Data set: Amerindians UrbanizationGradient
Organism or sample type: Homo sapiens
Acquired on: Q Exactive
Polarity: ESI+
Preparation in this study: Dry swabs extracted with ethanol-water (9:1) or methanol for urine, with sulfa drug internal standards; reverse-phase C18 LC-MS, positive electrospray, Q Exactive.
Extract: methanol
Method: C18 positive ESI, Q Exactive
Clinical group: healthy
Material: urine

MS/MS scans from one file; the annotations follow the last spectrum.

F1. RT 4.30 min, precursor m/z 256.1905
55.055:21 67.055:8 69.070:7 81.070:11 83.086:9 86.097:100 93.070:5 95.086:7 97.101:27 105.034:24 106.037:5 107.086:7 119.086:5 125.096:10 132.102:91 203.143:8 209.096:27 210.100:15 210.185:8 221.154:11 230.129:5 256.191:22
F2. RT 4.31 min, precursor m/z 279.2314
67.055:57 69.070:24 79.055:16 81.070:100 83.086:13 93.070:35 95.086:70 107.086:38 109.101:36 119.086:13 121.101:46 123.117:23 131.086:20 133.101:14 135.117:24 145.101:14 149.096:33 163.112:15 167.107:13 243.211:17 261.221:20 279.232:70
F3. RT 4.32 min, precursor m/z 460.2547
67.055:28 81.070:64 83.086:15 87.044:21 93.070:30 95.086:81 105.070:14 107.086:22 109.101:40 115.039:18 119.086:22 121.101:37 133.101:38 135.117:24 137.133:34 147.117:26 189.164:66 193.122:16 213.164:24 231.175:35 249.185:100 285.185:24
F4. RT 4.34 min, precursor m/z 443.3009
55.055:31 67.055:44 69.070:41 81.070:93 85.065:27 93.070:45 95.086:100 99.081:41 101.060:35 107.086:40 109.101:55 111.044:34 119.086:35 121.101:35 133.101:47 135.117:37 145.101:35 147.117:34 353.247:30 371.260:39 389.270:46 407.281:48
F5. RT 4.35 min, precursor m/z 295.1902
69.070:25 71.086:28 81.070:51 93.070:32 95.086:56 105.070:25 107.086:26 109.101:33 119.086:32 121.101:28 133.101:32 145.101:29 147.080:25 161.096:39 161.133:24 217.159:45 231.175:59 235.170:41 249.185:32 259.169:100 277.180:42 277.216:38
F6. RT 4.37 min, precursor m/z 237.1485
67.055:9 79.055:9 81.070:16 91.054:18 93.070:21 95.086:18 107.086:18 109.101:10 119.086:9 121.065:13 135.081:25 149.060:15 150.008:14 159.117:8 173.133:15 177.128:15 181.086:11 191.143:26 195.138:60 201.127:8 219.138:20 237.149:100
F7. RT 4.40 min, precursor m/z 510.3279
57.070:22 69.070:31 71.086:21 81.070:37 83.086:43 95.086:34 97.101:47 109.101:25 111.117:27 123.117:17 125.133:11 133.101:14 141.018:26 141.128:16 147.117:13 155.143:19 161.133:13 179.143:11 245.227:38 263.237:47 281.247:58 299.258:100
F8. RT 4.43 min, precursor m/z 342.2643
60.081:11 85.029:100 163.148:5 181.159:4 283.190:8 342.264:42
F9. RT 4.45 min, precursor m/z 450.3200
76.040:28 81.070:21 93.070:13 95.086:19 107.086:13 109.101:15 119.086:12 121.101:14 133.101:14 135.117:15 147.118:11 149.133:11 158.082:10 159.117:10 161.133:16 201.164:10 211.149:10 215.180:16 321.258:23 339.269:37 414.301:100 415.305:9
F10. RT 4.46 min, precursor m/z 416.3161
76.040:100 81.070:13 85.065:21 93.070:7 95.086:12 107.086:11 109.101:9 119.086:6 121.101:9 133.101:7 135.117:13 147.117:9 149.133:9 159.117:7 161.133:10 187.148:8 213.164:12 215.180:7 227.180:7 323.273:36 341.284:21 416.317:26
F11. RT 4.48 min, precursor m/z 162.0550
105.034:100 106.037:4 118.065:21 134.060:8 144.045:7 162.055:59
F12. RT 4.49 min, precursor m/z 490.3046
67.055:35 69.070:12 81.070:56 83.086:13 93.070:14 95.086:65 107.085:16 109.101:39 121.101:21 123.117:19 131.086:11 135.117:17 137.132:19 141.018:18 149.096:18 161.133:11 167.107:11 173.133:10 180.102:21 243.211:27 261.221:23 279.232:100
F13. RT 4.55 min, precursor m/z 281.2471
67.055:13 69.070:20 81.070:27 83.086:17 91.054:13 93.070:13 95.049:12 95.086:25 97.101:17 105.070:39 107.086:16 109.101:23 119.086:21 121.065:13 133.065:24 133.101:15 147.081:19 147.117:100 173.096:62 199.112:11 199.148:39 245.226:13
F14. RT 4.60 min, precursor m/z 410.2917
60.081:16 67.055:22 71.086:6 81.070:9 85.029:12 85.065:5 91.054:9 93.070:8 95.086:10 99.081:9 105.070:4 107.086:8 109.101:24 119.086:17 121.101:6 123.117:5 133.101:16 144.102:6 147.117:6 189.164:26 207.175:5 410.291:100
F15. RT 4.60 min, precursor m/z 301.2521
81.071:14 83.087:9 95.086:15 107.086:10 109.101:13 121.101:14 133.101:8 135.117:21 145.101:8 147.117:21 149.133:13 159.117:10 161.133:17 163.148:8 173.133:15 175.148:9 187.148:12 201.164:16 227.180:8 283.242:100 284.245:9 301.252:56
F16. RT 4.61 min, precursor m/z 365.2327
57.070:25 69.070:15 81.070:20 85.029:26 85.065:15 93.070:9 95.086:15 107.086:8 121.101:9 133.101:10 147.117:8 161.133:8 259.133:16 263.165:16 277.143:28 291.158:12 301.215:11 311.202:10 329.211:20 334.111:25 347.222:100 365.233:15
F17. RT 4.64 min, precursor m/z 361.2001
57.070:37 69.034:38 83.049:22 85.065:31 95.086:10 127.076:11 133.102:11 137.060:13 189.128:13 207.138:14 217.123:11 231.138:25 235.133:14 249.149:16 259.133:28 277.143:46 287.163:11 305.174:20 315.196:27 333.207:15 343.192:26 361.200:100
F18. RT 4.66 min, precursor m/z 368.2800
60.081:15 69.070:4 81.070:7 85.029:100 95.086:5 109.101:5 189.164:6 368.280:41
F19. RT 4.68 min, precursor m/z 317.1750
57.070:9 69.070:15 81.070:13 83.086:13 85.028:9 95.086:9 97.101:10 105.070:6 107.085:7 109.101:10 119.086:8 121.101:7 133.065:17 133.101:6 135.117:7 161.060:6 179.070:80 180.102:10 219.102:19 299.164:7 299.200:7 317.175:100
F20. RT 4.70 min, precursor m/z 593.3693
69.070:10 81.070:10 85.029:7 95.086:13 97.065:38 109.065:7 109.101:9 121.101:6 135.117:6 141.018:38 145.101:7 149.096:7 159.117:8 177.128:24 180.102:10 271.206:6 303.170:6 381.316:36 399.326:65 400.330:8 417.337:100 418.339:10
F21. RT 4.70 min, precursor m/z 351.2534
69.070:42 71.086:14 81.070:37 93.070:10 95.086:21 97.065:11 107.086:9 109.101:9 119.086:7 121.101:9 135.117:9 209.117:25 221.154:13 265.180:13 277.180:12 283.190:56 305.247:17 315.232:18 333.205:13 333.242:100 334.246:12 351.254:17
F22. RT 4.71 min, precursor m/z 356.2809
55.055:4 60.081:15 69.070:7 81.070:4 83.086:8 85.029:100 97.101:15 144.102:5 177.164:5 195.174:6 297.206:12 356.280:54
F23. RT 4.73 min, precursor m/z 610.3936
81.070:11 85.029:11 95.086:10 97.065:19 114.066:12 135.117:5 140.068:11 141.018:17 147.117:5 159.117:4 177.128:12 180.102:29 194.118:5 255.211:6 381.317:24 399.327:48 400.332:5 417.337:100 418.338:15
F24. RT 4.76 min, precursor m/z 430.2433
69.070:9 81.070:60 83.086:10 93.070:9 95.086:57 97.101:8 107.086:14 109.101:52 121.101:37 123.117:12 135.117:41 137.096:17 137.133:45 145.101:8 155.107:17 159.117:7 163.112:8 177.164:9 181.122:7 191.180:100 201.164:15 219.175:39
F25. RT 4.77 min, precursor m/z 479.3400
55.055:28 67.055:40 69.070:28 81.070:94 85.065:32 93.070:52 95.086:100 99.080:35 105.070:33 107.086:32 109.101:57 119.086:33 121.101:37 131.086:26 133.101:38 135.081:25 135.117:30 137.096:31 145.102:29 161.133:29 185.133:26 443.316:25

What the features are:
F1 (256.1905): The ion is C14H26NO3+. Class: Carboxylic acids and derivatives.
Fragment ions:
  256.191: C14H26NO3+ precursor
  221.154: C14H21O2+ loss of H2O + NH3
  210.185: C13H24NO+ loss of CH2O2
  203.143: C14H19O+ loss of 2 H2O + NH3
  132.102: C6H14NO2+
  125.096: C8H13O+
  119.086: C9H11+
  107.086: C8H11+
  105.034: C7H5O+
  97.101: C7H13+
  95.086: C7H11+
  93.070: C7H9+
  86.097: C5H12N+
  83.086: C6H11+
  81.070: C6H9+
  69.070: C5H9+
  67.055: C5H7+
  55.055: C4H7+
F2 (279.2314): The ion is C18H31O2+. Class: Fatty Acyls.
Fragment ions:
  279.232: C18H31O2+ precursor
  261.221: C18H29O+ loss of H2O
  243.211: C18H27+ loss of 2 H2O
  167.107: C10H15O2+
  163.112: C11H15O+
  149.096: C10H13O+
  145.101: C11H13+
  135.117: C10H15+
  133.101: C10H13+
  131.086: C10H11+
  123.117: C9H15+
  121.101: C9H13+
  119.086: C9H11+
  109.101: C8H13+
  107.086: C8H11+
  95.086: C7H11+
  93.070: C7H9+
  83.086: C6H11+
  81.070: C6H9+
  79.055: C6H7+
  69.070: C5H9+
  67.055: C5H7+
F3 (460.2547): Ion C22H38NO9+, likely [M+NH4]+ of C22H34O9; structure open.
Fragment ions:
  285.185: C19H25O2+
  249.185: C16H25O2+
  231.175: C16H23O+
  213.164: C16H21+
  193.122: C12H17O2+
  189.164: C14H21+
  147.117: C11H15+
  137.133: C10H17+
  135.117: C10H15+
  133.101: C10H13+
  121.101: C9H13+
  119.086: C9H11+
  115.039: C5H7O3+
  109.101: C8H13+
  107.086: C8H11+
  105.070: C8H9+
  95.086: C7H11+
  93.070: C7H9+
  87.044: C4H7O2+
  83.086: C6H11+
  81.070: C6H9+
  67.055: C5H7+
F4 (443.3009): Tentative composition C24H43O7+. This ion alone may not settle the call.
Fragment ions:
  407.281: C24H39O5+ loss of 2 H2O
  389.270: C24H37O4+ loss of 3 H2O
  371.260: C24H35O3+ loss of H8O4
  353.247: C24H33O2+ loss of H10O5
  147.117: C11H15+
  145.101: C11H13+
  135.117: C10H15+
  133.101: C10H13+
  121.101: C9H13+
  119.086: C9H11+
  111.044: C6H7O2+
  109.101: C8H13+
  107.086: C8H11+
  101.060: C5H9O2+
  99.081: C6H11O+
  95.086: C7H11+
  93.070: C7H9+
  85.065: C5H9O+
  81.070: C6H9+
  69.070: C5H9+
  67.055: C5H7+
  55.055: C4H7+
F5 (295.1902): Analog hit: FA 18:2;O3 | [M+H-H2O]+ | delta -16.0313 | -CH4. 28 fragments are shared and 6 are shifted. That gives C17H27O4+. The scaffold is a hypothesis.
Fragment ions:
  277.180: C17H25O3+ loss of H2O
  259.169: C17H23O2+ loss of 2 H2O
  235.170: C15H23O2+ loss of C2H4O2
  161.133: C12H17+
  161.096: C11H13O+
  147.080: C10H11O+
  145.101: C11H13+
  133.101: C10H13+
  121.101: C9H13+
  119.086: C9H11+
  109.101: C8H13+
  107.086: C8H11+
  105.070: C8H9+
  95.086: C7H11+
  93.070: C7H9+
  81.070: C6H9+
  69.070: C5H9+
F6 (237.1485): The ion is C14H21O3+.
Fragment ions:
  237.149: C14H21O3+ precursor
  219.138: C14H19O2+ loss of H2O
  201.127: C14H17O+ loss of 2 H2O
  195.138: C12H19O2+ loss of C2H2O
  191.143: C13H19O+ loss of CH2O2
  181.086: C10H13O3+ loss of C4H8
  177.128: C12H17O+ loss of C2H4O2
  173.133: C13H17+ loss of CH2O2 + H2O
  159.117: C12H15+ loss of C2H6O3
  149.060: C9H9O2+ loss of C5H12O
  135.081: C9H11O+
  121.065: C8H9O+
  119.086: C9H11+
  109.101: C8H13+
  107.086: C8H11+
  95.086: C7H11+
  93.070: C7H9+
  91.054: C7H7+
  81.070: C6H9+
  79.055: C6H7+
  67.055: C5H7+
F7 (510.3279): Ion C24H48NO10+, likely [M+NH4]+ of C24H44O10; structure open.
Fragment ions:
  299.258: C18H35O3+
  281.247: C18H33O2+
  263.237: C18H31O+
  245.227: C18H29+
  179.143: C12H19O+
  161.133: C12H17+
  155.143: C10H19O+
  147.117: C11H15+
  141.128: C9H17O+
  141.018: C6H5O4+
  133.101: C10H13+
  125.133: C9H17+
  123.117: C9H15+
  111.117: C8H15+
  109.101: C8H13+
  97.101: C7H13+
  95.086: C7H11+
  83.086: C6H11+
  81.070: C6H9+
  71.086: C5H11+
  69.070: C5H9+
  57.070: C4H9+
F8 (342.2643): Fragments are those of a acylcarnitine. Mass fits CAR 12:1, C19H35NO4, as [M+H]+.
Fragment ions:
  342.264: C19H36NO4+ precursor
  283.190: C16H27O4+ loss of C3H9N
  181.159: C12H21O+
  163.148: C12H19+
  85.029: C4H5O2+
  60.081: C3H10N+
F9 (450.3200): Neutral formula C26H43NO5 ([M+H]+); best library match Glycoursodeoxycholic acid, SMILES CC(CCC(=O)NCC(=O)O)C1CCC2C3C(O)CC4CC(O)CCC4(C)C3CCC12C. The spectrum does not separate it from glycodeoxycholic acid (CC(CCC(=O)NCC(=O)O)C1CCC2C3CCC4CC(O)CCC4(C)C3CC(O)C12C).
Fragment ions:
  414.301: C26H40NO3+ loss of 2 H2O
  339.269: C24H35O+
  321.258: C24H33+
  215.180: C16H23+
  211.149: C16H19+
  201.164: C15H21+
  161.133: C12H17+
  159.117: C12H15+
  158.082: C7H12NO3+
  149.133: C11H17+
  147.118: C11H15+
  135.117: C10H15+
  133.101: C10H13+
  121.101: C9H13+
  119.086: C9H11+
  109.101: C8H13+
  107.086: C8H11+
  95.086: C7H11+
  93.070: C7H9+
  81.070: C6H9+
  76.040: C2H6NO2+
F10 (416.3161): The ion is C26H42NO3+. Class: Steroids and steroid derivatives.
Fragment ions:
  416.317: C26H42NO3+ precursor
  341.284: C24H37O+ loss of C2H5NO2
  323.273: C24H35+ loss of C2H7NO3
  227.180: C17H23+
  215.180: C16H23+
  213.164: C16H21+
  187.148: C14H19+
  161.133: C12H17+
  159.117: C12H15+
  149.133: C11H17+
  147.117: C11H15+
  135.117: C10H15+
  133.101: C10H13+
  121.101: C9H13+
  119.086: C9H11+
  109.101: C8H13+
  107.086: C8H11+
  95.086: C7H11+
  93.070: C7H9+
  85.065: C5H9O+
  81.070: C6H9+
  76.040: C2H6NO2+
F11 (162.0550): The ion is C9H8NO2+.
Fragment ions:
  162.055: C9H8NO2+ precursor
  144.045: C9H6NO+ loss of H2O
  134.060: C8H8NO+ loss of CO
  118.065: C8H8N+ loss of CO2
  105.034: C7H5O+ loss of C2H3NO
F12 (490.3046): The ion is C24H44NO9+. Class: Fatty Acyls.
Fragment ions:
  279.232: C18H31O2+
  261.221: C18H29O+
  243.211: C18H27+
  180.102: C10H14NO2+
  173.133: C13H17+
  167.107: C10H15O2+
  161.133: C12H17+
  149.096: C10H13O+
  141.018: C6H5O4+
  137.132: C10H17+
  135.117: C10H15+
  131.086: C10H11+
  123.117: C9H15+
  121.101: C9H13+
  109.101: C8H13+
  107.085: C8H11+
  95.086: C7H11+
  93.070: C7H9+
  83.086: C6H11+
  81.070: C6H9+
  69.070: C5H9+
  67.055: C5H7+
F13 (281.2471): The ion is C18H33O2+.
Candidates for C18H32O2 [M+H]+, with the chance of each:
  0.07 2-tridecyl-2,3-dihydropyran-6-one, CCCCCCCCCCCCCC1CC=CC(=O)O1
  0.05 2-tetradecyl-2H-furan-5-one, CCCCCCCCCCCCCCC1C=CC(=O)O1
  0.03 1-oxacyclononadec-3-en-2-one, O=C1C=CCCCCCCCCCCCCCCCO1
  0.85 other
Fragment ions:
  245.226: C18H29+ loss of 2 H2O
  147.117: C11H15+
  133.101: C10H13+
  121.065: C8H9O+
  119.086: C9H11+
  109.101: C8H13+
  107.086: C8H11+
  105.070: C8H9+
  97.101: C7H13+
  95.086: C7H11+
  95.049: C6H7O+
  93.070: C7H9+
  91.054: C7H7+
  83.086: C6H11+
  81.070: C6H9+
  69.070: C5H9+
  67.055: C5H7+
F14 (410.2917): Lipid: CAR 16:3;O (C23H39NO5, [M+H]+).
Fragment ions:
  410.291: C23H40NO5+ precursor
  207.175: C14H23O+
  189.164: C14H21+
  147.117: C11H15+
  144.102: C7H14NO2+
  133.101: C10H13+
  123.117: C9H15+
  121.101: C9H13+
  119.086: C9H11+
  109.101: C8H13+
  107.086: C8H11+
  105.070: C8H9+
  99.081: C6H11O+
  95.086: C7H11+
  93.070: C7H9+
  91.054: C7H7+
  85.065: C5H9O+
  85.029: C4H5O2+
  81.070: C6H9+
  71.086: C5H11+
  67.055: C5H7+
  60.081: C3H10N+
F15 (301.2521): The ion is C21H33O+.
Fragment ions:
  301.252: C21H33O+ precursor
  283.242: C21H31+ loss of H2O
  227.180: C17H23+ loss of C4H10O
  201.164: C15H21+
  187.148: C14H19+
  175.148: C13H19+
  173.133: C13H17+
  163.148: C12H19+
  161.133: C12H17+
  159.117: C12H15+
  149.133: C11H17+
  147.117: C11H15+
  145.101: C11H13+
  135.117: C10H15+
  133.101: C10H13+
  121.101: C9H13+
  109.101: C8H13+
  107.086: C8H11+
  95.086: C7H11+
  83.087: C6H11+
F16 (365.2327): The ion is C21H33O5+.
Fragment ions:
  365.233: C21H33O5+ precursor
  347.222: C21H31O4+ loss of H2O
  329.211: C21H29O3+ loss of 2 H2O
  311.202: C21H27O2+ loss of 3 H2O
  277.143: C16H21O4+ loss of C5H12O
  263.165: C16H23O3+
  161.133: C12H17+
  147.117: C11H15+
  133.101: C10H13+
  121.101: C9H13+
  107.086: C8H11+
  95.086: C7H11+
  93.070: C7H9+
  85.065: C5H9O+
  85.029: C4H5O2+
  81.070: C6H9+
  69.070: C5H9+
  57.070: C4H9+
F17 (361.2001): The ion is C21H29O5+.
Fragment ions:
  361.200: C21H29O5+ precursor
  343.192: C21H27O4+ loss of H2O
  333.207: C20H29O4+ loss of CO
  315.196: C20H27O3+ loss of CH2O2
  305.174: C18H25O4+ loss of C3H4O
  277.143: C16H21O4+ loss of C5H8O
  259.133: C16H19O3+
  249.149: C15H21O3+
  235.133: C14H19O3+
  231.138: C15H19O2+
  217.123: C14H17O2+
  207.138: C13H19O2+
  189.128: C13H17O+
  137.060: C8H9O2+
  133.102: C10H13+
  127.076: C7H11O2+
  95.086: C7H11+
  85.065: C5H9O+
  83.049: C5H7O+
  69.034: C4H5O+
  57.070: C4H9+
F18 (368.2800): Level 3: CAR 14:2 | C21H37NO4 | [M+H]+.
Fragment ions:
  368.280: C21H38NO4+ precursor
  189.164: C14H21+
  109.101: C8H13+
  95.086: C7H11+
  85.029: C4H5O2+
  81.070: C6H9+
  69.070: C5H9+
  60.081: C3H10N+
F19 (317.1750): The ion is C19H25O4+.
Fragment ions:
  317.175: C19H25O4+ precursor
  299.164: C19H23O3+ loss of H2O
  219.102: C13H15O3+ loss of C6H10O
  179.070: C10H11O3+
  161.060: C10H9O2+
  135.117: C10H15+
  133.101: C10H13+
  133.065: C9H9O+
  121.101: C9H13+
  119.086: C9H11+
  109.101: C8H13+
  107.085: C8H11+
  105.070: C8H9+
  97.101: C7H13+
  95.086: C7H11+
  85.028: C4H5O2+
  83.086: C6H11+
  81.070: C6H9+
  69.070: C5H9+
  57.070: C4H9+
F20 (593.3693): Ion C33H53O9+, likely [M+H]+ of C33H52O9; structure open.
Fragment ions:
  417.337: C27H45O3+
  399.326: C27H43O2+
  381.316: C27H41O+
  271.206: C19H27O+
  177.128: C12H17O+
  159.117: C12H15+
  149.096: C10H13O+
  145.101: C11H13+
  141.018: C6H5O4+
  135.117: C10H15+
  121.101: C9H13+
  109.101: C8H13+
  109.065: C7H9O+
  97.065: C6H9O+
  95.086: C7H11+
  85.029: C4H5O2+
  81.070: C6H9+
  69.070: C5H9+
F21 (351.2534): The ion is C21H35O4+.
Fragment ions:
  351.254: C21H35O4+ precursor
  333.242: C21H33O3+ loss of H2O
  315.232: C21H31O2+ loss of 2 H2O
  305.247: C20H33O2+ loss of CH2O2
  283.190: C16H27O4+ loss of C5H8
  277.180: C17H25O3+ loss of C4H10O
  265.180: C16H25O3+ loss of C5H10O
  221.154: C14H21O2+
  209.117: C12H17O3+
  135.117: C10H15+
  121.101: C9H13+
  119.086: C9H11+
  109.101: C8H13+
  107.086: C8H11+
  97.065: C6H9O+
  95.086: C7H11+
  93.070: C7H9+
  81.070: C6H9+
  71.086: C5H11+
  69.070: C5H9+
F22 (356.2809): CAR 13:1, C20H37NO4, [M+H]+; acylcarnitine by its class-specific fragments. The chain is known only by its carbons and double bonds.
Fragment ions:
  356.280: C20H38NO4+ precursor
  297.206: C17H29O4+ loss of C3H9N
  195.174: C13H23O+
  177.164: C13H21+
  144.102: C7H14NO2+
  97.101: C7H13+
  85.029: C4H5O2+
  83.086: C6H11+
  81.070: C6H9+
  69.070: C5H9+
  60.081: C3H10N+
  55.055: C4H7+
F23 (610.3936): The ion is C33H56NO9+.
Fragment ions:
  417.337: C27H45O3+
  399.327: C27H43O2+
  381.317: C27H41O+
  255.211: C19H27+
  194.118: C11H16NO2+
  180.102: C10H14NO2+
  177.128: C12H17O+
  159.117: C12H15+
  147.117: C11H15+
  141.018: C6H5O4+
  135.117: C10H15+
  97.065: C6H9O+
  95.086: C7H11+
  85.029: C4H5O2+
  81.070: C6H9+
F24 (430.2433): Ion C21H36NO8+, likely [M+NH4]+ of C21H32O8; structure open.
Fragment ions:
  219.175: C15H23O+
  201.164: C15H21+
  191.180: C14H23+
  181.122: C11H17O2+
  177.164: C13H21+
  163.112: C11H15O+
  159.117: C12H15+
  155.107: C9H15O2+
  145.101: C11H13+
  137.133: C10H17+
  137.096: C9H13O+
  135.117: C10H15+
  123.117: C9H15+
  121.101: C9H13+
  109.101: C8H13+
  107.086: C8H11+
  97.101: C7H13+
  95.086: C7H11+
  93.070: C7H9+
  83.086: C6H11+
  81.070: C6H9+
  69.070: C5H9+
F25 (479.3400): Ion C28H47O6+, likely [M+H]+ of C28H46O6; structure open.
Fragment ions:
  443.316: C28H43O4+ loss of 2 H2O
  185.133: C14H17+
  161.133: C12H17+
  145.102: C11H13+
  137.096: C9H13O+
  135.117: C10H15+
  135.081: C9H11O+
  133.101: C10H13+
  131.086: C10H11+
  121.101: C9H13+
  119.086: C9H11+
  109.101: C8H13+
  107.086: C8H11+
  105.070: C8H9+
  99.080: C6H11O+
  95.086: C7H11+
  93.070: C7H9+
  85.065: C5H9O+
  81.070: C6H9+
  69.070: C5H9+
  67.055: C5H7+
  55.055: C4H7+
